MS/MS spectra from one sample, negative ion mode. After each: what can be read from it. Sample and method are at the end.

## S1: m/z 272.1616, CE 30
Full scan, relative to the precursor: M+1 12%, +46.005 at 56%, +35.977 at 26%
55.023 1
74.025 100 C2H4NO2-
115.088 4
126.020 4
128.036 2
129.103 13 C6H13N2O-
139.088 2
169.135 3
171.149 3
173.093 1
185.117 4
191.050 1
197.130 24 C10H17N2O2- (loss of C2H5NO2)
228.172 74 C11H22N3O2- (loss of CO2)
272.162 58 C12H22N3O4- precursor
Interpretation: Composition C12H22N3O4-; not identified further. Estimated probability 1.00. RT 78 s.

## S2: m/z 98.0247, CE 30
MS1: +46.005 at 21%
55.019 5 C3H3O- (loss of HNCO)
71.014 6 C3H3O2- (loss of HCN)
80.014 2 C4H2NO- (loss of H2O)
98.025 100 C4H4NO2- precursor
Interpretation: Likely formula C4H5NO2 ([M-H]-, ion C4H4NO2-). Estimated probability 0.98. RT 81 s.

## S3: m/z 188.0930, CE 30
57.035 4 C3H5O-
58.030 3
59.014 2
73.030 1
74.025 19 C2H4NO2-
75.028 4
88.040 82 C3H6NO2-
98.025 19 C4H4NO2- (loss of C4H10O2)
98.098 3
99.009 4
100.040 2
100.077 2
100.954 4
101.024 3
113.061 4 C6H9O2- (loss of C2H5NO2)
115.076 8 C6H11O2- (loss of C2H3NO2)
116.072 1
126.056 7 C6H8NO2- (loss of C2H6O2)
128.035 2
130.088 2
132.917 1
141.868 1
142.087 8 C7H12NO2- (loss of CH2O2)
143.119 5
143.899 1
144.066 1
144.103 100 C7H14NO2- (loss of CO2)
144.122 22
144.959 17
145.107 2
156.187 1
160.893 2
170.046 36
170.083 4 C8H12NO3- (loss of H2O)
188.093 77 C8H14NO4- precursor
Interpretation: Composition C8H14NO4-; not identified further. Estimated probability 1.00. RT 79 s.

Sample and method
Organism or sample type: Lacticaseibacillus casei
Mass spectrometer: Thermo Orbitrap Exploris 120
Study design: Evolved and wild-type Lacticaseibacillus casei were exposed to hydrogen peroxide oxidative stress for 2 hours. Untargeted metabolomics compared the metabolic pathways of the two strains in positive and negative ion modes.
Dose: 1.5 mM
Material: bacterial cells
Time: 2 hours
Method: negative ion mode, reversed phase
Treatment: hydrogen peroxide oxidative stress
Medium: MRS
Genotype: evolved strain
Dataset: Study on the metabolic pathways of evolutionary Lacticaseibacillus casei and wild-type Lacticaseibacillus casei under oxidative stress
